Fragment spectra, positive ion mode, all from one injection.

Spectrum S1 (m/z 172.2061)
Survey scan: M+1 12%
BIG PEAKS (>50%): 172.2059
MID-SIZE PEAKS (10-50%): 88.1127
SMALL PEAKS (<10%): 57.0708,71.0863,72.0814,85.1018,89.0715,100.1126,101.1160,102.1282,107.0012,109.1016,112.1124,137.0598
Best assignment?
Ion C11H26N+, likely [M+H]+ of C11H25N; structure open. Class: Organonitrogen compounds. (p = 0.98). Retention 7 s. Collision energy 30.
Possible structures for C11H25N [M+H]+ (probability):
3-methyl-N-pentan-2-ylpentan-2-amine, CCCC(C)NC(C)C(C)CC: 0.16
not listed: 0.84
Annotated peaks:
172.2059 = C11H26N+ (precursor)
102.1282 = C6H16N+ loss of C5H10
100.1126 = C6H14N+ loss of C5H12
88.1127 = C5H14N+ loss of C6H12
85.1018 = C6H13+ loss of C5H13N
72.0814 = C4H10N+
71.0863 = C5H11+
57.0708 = C4H9+

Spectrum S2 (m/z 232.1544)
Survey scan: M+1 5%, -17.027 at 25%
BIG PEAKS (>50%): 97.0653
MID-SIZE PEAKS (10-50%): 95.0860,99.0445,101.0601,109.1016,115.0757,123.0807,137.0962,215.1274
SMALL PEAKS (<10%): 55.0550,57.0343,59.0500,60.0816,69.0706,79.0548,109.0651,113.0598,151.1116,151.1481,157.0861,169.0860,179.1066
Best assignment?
The ion is C11H22NO4+. (p = 1.00). Retention 7 s. Collision energy 30.
Annotated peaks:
215.1274 = C11H19O4+ loss of NH3
179.1066 = C11H15O2+ loss of 2 H2O + NH3
169.0860 = C9H13O3+ loss of C2H9NO
157.0861 = C8H13O3+ loss of C3H9NO
151.1116 = C10H15O+ loss of CH7NO3
137.0962 = C9H13O+ loss of C2H9NO3
123.0807 = C8H11O+
115.0757 = C6H11O2+
113.0598 = C6H9O2+
109.1016 = C8H13+
109.0651 = C7H9O+
101.0601 = C5H9O2+
99.0445 = C5H7O2+
97.0653 = C6H9O+
95.0860 = C7H11+
79.0548 = C6H7+
69.0706 = C5H9+
59.0500 = C3H7O+
57.0343 = C3H5O+
55.0550 = C4H7+

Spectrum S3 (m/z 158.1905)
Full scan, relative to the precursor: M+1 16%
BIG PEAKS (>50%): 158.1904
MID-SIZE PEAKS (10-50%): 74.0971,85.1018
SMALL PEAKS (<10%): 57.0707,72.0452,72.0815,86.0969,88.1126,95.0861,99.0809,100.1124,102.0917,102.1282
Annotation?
Ion C10H24N+, likely [M+H]+ of C10H23N; structure open. Class: Organonitrogen compounds. (p = 0.99). Retention 7 s. Collision energy 30.
Possible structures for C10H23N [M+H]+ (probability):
N-butyl-3-methylpentan-2-amine, CCCCNC(C)C(C)CC: 0.09
N-butan-2-yl-3-methylpentan-2-amine, CCC(C)NC(C)C(C)CC: 0.08
not listed: 0.83
Annotated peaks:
158.1904 = C10H24N+ (precursor)
102.1282 = C6H16N+ loss of C4H8
100.1124 = C6H14N+ loss of C4H10
88.1126 = C5H14N+ loss of C5H10
86.0969 = C5H12N+ loss of C5H12
85.1018 = C6H13+ loss of C4H11N
74.0971 = C4H12N+ loss of C6H12
72.0815 = C4H10N+ loss of C6H14
57.0707 = C4H9+

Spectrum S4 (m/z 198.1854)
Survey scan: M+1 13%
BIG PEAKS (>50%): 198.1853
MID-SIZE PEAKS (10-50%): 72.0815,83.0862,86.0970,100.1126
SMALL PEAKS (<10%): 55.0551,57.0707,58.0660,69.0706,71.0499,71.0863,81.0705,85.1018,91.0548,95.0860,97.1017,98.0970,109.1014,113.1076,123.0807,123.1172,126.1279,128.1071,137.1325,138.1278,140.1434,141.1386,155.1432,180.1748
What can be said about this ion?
The ion is C12H24NO+. (p = 1.00). Retention 10 s. Collision energy 30.
Annotated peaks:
198.1853 = C12H24NO+ (precursor)
180.1748 = C12H22N+ loss of H2O
155.1432 = C10H19O+ loss of C2H5N
140.1434 = C9H18N+ loss of C3H6O
138.1278 = C9H16N+ loss of C3H8O
137.1325 = C10H17+ loss of C2H7NO
128.1071 = C7H14NO+ loss of C5H10
126.1279 = C8H16N+ loss of C4H8O
123.1172 = C9H15+ loss of C3H9NO
109.1014 = C8H13+ loss of C4H11NO
100.1126 = C6H14N+ loss of C6H10O
98.0970 = C6H12N+
97.1017 = C7H13+
95.0860 = C7H11+
91.0548 = C7H7+
86.0970 = C5H12N+
85.1018 = C6H13+
83.0862 = C6H11+
81.0705 = C6H9+
72.0815 = C4H10N+
71.0863 = C5H11+
71.0499 = C4H7O+
69.0706 = C5H9+
58.0660 = C3H8N+
57.0707 = C4H9+
55.0551 = C4H7+

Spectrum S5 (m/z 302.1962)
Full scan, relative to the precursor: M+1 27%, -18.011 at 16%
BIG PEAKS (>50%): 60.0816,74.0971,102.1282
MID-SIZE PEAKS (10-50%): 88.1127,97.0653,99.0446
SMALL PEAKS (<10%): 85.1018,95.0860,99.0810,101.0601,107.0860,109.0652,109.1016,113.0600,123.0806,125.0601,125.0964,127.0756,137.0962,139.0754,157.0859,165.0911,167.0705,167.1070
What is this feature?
The ion is C15H28NO5+. (p = 0.92). Retention 10 s. Collision energy 30.
Annotated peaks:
167.1070 = C10H15O2+
165.0911 = C10H13O2+
157.0859 = C8H13O3+
139.0754 = C8H11O2+
137.0962 = C9H13O+
127.0756 = C7H11O2+
125.0964 = C8H13O+
125.0601 = C7H9O2+
123.0806 = C8H11O+
113.0600 = C6H9O2+
109.1016 = C8H13+
109.0652 = C7H9O+
107.0860 = C8H11+
101.0601 = C5H9O2+
99.0810 = C6H11O+
99.0446 = C5H7O2+
97.0653 = C6H9O+
95.0860 = C7H11+
85.1018 = C6H13+

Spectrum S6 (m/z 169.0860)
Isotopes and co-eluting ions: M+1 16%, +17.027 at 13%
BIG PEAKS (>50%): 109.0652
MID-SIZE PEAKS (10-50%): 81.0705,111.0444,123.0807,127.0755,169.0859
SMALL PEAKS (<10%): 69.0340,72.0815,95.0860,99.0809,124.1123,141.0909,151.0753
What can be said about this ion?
The ion is C9H13O3+. (p = 1.00). Retention 10 s. Collision energy 30.
Annotated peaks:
169.0859 = C9H13O3+ (precursor)
151.0753 = C9H11O2+ loss of H2O
141.0909 = C8H13O2+ loss of CO
127.0755 = C7H11O2+ loss of C2H2O
123.0807 = C8H11O+ loss of CH2O2
111.0444 = C6H7O2+ loss of C3H6O
109.0652 = C7H9O+ loss of C2H4O2
99.0809 = C6H11O+ loss of C3H2O2
95.0860 = C7H11+ loss of C2H2O3
81.0705 = C6H9+ loss of C3H4O3
69.0340 = C4H5O+

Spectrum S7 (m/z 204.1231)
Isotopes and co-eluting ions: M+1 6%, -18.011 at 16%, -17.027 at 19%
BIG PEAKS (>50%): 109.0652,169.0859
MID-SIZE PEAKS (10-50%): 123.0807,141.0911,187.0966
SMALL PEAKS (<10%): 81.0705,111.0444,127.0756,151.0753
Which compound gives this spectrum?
The ion is C9H18NO4+. Class: Lactones. (p = 1.00). Retention 10 s. Collision energy 30.
Annotated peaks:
187.0966 = C9H15O4+ loss of NH3
169.0859 = C9H13O3+ loss of H2O + NH3
151.0753 = C9H11O2+ loss of 2 H2O + NH3
141.0911 = C8H13O2+ loss of CH5NO2
127.0756 = C7H11O2+ loss of C2H7NO2
123.0807 = C8H11O+ loss of CH7NO3
111.0444 = C6H7O2+ loss of C3H11NO2
109.0652 = C7H9O+ loss of C2H9NO3
81.0705 = C6H9+

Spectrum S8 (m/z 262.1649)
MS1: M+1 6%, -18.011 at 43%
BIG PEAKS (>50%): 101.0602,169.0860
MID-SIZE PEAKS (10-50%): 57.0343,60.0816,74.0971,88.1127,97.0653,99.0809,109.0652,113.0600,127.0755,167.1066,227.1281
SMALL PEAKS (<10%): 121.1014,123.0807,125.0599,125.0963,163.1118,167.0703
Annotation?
The ion is C12H24NO5+. (p = 0.96). Retention 11 s. Collision energy 30.
Annotated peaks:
227.1281 = C12H19O4+ loss of H2O + NH3
169.0860 = C9H13O3+ loss of C3H11NO2
167.1066 = C10H15O2+ loss of C2H9NO3
167.0703 = C9H11O3+ loss of C3H13NO2
163.1118 = C11H15O+ loss of CH9NO4
127.0755 = C7H11O2+
125.0963 = C8H13O+
125.0599 = C7H9O2+
123.0807 = C8H11O+
121.1014 = C9H13+
113.0600 = C6H9O2+
109.0652 = C7H9O+
101.0602 = C5H9O2+
99.0809 = C6H11O+
97.0653 = C6H9O+
57.0343 = C3H5O+

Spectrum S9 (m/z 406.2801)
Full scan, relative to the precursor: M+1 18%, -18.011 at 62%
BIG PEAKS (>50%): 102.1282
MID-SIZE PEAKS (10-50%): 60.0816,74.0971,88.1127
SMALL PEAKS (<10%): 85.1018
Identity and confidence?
Level 4: C20H40NO7+. Retention 13 s. Collision energy 30.
Annotated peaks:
85.1018 = C6H13+

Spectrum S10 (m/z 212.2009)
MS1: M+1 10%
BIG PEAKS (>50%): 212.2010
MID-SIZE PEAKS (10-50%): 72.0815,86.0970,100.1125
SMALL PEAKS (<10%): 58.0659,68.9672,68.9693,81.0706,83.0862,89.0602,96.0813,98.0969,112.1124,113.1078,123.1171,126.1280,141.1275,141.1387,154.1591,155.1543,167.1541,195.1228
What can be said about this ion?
The ion is C13H26NO+. (p = 0.99). Retention 16 s. Collision energy 30.
Annotated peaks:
212.2010 = C13H26NO+ (precursor)
154.1591 = C10H20N+ loss of C3H6O
141.1275 = C9H17O+ loss of C4H9N
126.1280 = C8H16N+ loss of C5H10O
123.1171 = C9H15+ loss of C4H11NO
112.1124 = C7H14N+
100.1125 = C6H14N+
98.0969 = C6H12N+
96.0813 = C6H10N+
86.0970 = C5H12N+
83.0862 = C6H11+
81.0706 = C6H9+
72.0815 = C4H10N+
58.0659 = C3H8N+

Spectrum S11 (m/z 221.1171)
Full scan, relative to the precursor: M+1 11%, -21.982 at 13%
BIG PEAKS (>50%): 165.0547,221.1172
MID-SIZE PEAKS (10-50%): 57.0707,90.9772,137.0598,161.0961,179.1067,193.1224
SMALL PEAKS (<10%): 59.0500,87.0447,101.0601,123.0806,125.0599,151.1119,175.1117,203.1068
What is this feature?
The ion is C13H17O3+. (p = 1.00). Retention 16 s. Collision energy 30.
Annotated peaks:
221.1172 = C13H17O3+ (precursor)
203.1068 = C13H15O2+ loss of H2O
193.1224 = C12H17O2+ loss of CO
179.1067 = C11H15O2+ loss of C2H2O
175.1117 = C12H15O+ loss of CH2O2
165.0547 = C9H9O3+ loss of C4H8
161.0961 = C11H13O+ loss of C2H4O2
151.1119 = C10H15O+ loss of C3H2O2
137.0598 = C8H9O2+ loss of C5H8O
125.0599 = C7H9O2+ loss of C6H8O
123.0806 = C8H11O+ loss of C5H6O2
101.0601 = C5H9O2+
87.0447 = C4H7O2+
59.0500 = C3H7O+
57.0707 = C4H9+

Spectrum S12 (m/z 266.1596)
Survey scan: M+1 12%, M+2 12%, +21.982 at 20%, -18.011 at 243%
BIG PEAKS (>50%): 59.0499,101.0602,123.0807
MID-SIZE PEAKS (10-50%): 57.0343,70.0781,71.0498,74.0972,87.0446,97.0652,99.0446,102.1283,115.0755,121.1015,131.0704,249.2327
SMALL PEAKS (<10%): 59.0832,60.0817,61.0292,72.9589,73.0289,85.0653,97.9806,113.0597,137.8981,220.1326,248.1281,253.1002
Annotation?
The ion is C11H24NO6+. (p = 0.94). Retention 16 s. Collision energy 30.
Annotated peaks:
131.0704 = C6H11O3+
123.0807 = C8H11O+
121.1015 = C9H13+
115.0755 = C6H11O2+
113.0597 = C6H9O2+
101.0602 = C5H9O2+
99.0446 = C5H7O2+
97.0652 = C6H9O+
87.0446 = C4H7O2+
85.0653 = C5H9O+
73.0289 = C3H5O2+
71.0498 = C4H7O+
61.0292 = C2H5O2+
59.0499 = C3H7O+
57.0343 = C3H5O+

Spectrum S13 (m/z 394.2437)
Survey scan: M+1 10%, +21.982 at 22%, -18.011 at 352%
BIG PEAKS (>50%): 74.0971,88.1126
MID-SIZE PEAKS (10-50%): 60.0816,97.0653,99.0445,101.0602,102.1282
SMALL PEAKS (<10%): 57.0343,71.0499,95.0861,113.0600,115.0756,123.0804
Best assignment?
The ion is C18H36NO8+. (p = 0.94). Retention 21 s. Collision energy 30.
Annotated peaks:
123.0804 = C8H11O+
115.0756 = C6H11O2+
113.0600 = C6H9O2+
101.0602 = C5H9O2+
99.0445 = C5H7O2+
97.0653 = C6H9O+
95.0861 = C7H11+
71.0499 = C4H7O+
57.0343 = C3H5O+

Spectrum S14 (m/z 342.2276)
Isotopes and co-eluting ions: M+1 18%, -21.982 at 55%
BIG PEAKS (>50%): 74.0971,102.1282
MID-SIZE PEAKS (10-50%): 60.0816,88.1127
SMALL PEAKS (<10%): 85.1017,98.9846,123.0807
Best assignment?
Level 4: C18H32NO5+. Retention 23 s. Collision energy 30.
Annotated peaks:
123.0807 = C8H11O+
102.1282 = C6H16N+
88.1127 = C5H14N+
85.1017 = C6H13+
74.0971 = C4H12N+
60.0816 = C3H10N+

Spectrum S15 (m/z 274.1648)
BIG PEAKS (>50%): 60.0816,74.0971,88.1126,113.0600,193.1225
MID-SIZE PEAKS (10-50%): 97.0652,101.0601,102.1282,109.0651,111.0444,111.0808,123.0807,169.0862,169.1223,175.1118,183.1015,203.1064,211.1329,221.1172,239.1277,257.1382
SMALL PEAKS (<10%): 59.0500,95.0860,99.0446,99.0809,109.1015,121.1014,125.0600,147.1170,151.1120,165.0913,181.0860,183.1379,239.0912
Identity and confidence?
The ion is C13H24NO5+. (p = 0.98). Retention 25 s. Collision energy 30.
Annotated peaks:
257.1382 = C13H21O5+ loss of NH3
239.1277 = C13H19O4+ loss of H2O + NH3
221.1172 = C13H17O3+ loss of 2 H2O + NH3
211.1329 = C12H19O3+ loss of CH5NO2
203.1064 = C13H15O2+ loss of H9NO3
193.1225 = C12H17O2+ loss of CH7NO3
183.1379 = C11H19O2+ loss of C2H5NO3
183.1015 = C10H15O3+ loss of C3H9NO2
181.0860 = C10H13O3+ loss of C3H11NO2
175.1118 = C12H15O+ loss of CH9NO4
169.1223 = C10H17O2+
169.0862 = C9H13O3+
165.0913 = C10H13O2+
151.1120 = C10H15O+
147.1170 = C11H15+
125.0600 = C7H9O2+
123.0807 = C8H11O+
121.1014 = C9H13+
113.0600 = C6H9O2+
111.0808 = C7H11O+
111.0444 = C6H7O2+
109.1015 = C8H13+
109.0651 = C7H9O+
101.0601 = C5H9O2+
99.0809 = C6H11O+
99.0446 = C5H7O2+
97.0652 = C6H9O+
95.0860 = C7H11+
59.0500 = C3H7O+

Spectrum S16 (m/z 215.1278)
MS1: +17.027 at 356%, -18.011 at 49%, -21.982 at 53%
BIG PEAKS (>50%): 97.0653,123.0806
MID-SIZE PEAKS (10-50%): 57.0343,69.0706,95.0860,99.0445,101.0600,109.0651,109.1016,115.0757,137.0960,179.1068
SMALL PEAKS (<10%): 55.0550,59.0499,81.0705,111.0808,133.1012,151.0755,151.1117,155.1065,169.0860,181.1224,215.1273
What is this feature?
The ion is C11H19O4+. (p = 0.96). Retention 25 s. Collision energy 30.
Annotated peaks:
215.1273 = C11H19O4+ (precursor)
179.1068 = C11H15O2+ loss of 2 H2O
169.0860 = C9H13O3+ loss of C2H6O
155.1065 = C9H15O2+ loss of C2H4O2
151.1117 = C10H15O+ loss of CH2O2 + H2O
151.0755 = C9H11O2+ loss of C2H8O2
137.0960 = C9H13O+ loss of C2H6O3
133.1012 = C10H13+ loss of CH6O4
123.0806 = C8H11O+ loss of C3H8O3
115.0757 = C6H11O2+
111.0808 = C7H11O+
109.1016 = C8H13+
109.0651 = C7H9O+
101.0600 = C5H9O2+
99.0445 = C5H7O2+
97.0653 = C6H9O+
95.0860 = C7H11+
81.0705 = C6H9+
69.0706 = C5H9+
59.0499 = C3H7O+
57.0343 = C3H5O+
55.0550 = C4H7+

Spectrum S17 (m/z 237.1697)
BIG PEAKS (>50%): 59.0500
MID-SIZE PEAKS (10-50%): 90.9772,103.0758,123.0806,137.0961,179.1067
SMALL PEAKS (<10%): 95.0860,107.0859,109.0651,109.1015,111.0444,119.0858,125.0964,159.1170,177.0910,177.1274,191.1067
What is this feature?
Ion C11H25O5+, likely [M+H]+ of C11H24O5; structure open. Class: Organooxygen compounds. (p = 0.97). Retention 25 s. Collision energy 30.
Annotated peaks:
137.0961 = C9H13O+
125.0964 = C8H13O+
123.0806 = C8H11O+
119.0858 = C9H11+
111.0444 = C6H7O2+
109.1015 = C8H13+
109.0651 = C7H9O+
107.0859 = C8H11+
103.0758 = C5H11O2+
95.0860 = C7H11+
59.0500 = C3H7O+

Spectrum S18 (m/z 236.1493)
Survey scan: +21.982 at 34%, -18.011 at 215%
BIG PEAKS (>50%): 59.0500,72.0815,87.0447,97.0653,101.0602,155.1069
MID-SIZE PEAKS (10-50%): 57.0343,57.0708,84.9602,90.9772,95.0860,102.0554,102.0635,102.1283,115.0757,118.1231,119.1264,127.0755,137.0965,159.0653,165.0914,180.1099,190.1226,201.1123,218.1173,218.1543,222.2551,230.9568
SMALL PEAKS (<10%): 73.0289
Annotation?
The ion is C10H22NO5+. (p = 0.92). Retention 31 s. Collision energy 30.
Annotated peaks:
201.1123 = C10H17O4+ loss of H2O + NH3
165.0914 = C10H13O2+ loss of H9NO3
159.0653 = C7H11O4+ loss of C3H11NO
155.1069 = C9H15O2+ loss of CH7NO3
137.0965 = C9H13O+ loss of CH9NO4
127.0755 = C7H11O2+
115.0757 = C6H11O2+
101.0602 = C5H9O2+
97.0653 = C6H9O+
95.0860 = C7H11+
87.0447 = C4H7O2+
73.0289 = C3H5O2+
59.0500 = C3H7O+
57.0708 = C4H9+
57.0343 = C3H5O+

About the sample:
Species: Homo sapiens
Acquired on: Thermo Q Exactive Orbitrap
Study design: Untargeted lipidomics of MiaPaCa-2 pancreatic cancer cells compared between control and cystine limitation stress adapted (CLSA) cells. The study asks how chronic cystine limitation reprograms lipid metabolism.
Preparation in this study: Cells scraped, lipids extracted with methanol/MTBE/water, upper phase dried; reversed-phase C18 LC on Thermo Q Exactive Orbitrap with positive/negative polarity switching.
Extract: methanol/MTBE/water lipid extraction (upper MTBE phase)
Strain: MiaPaCa-2
Material: pancreatic cancer cells
Sample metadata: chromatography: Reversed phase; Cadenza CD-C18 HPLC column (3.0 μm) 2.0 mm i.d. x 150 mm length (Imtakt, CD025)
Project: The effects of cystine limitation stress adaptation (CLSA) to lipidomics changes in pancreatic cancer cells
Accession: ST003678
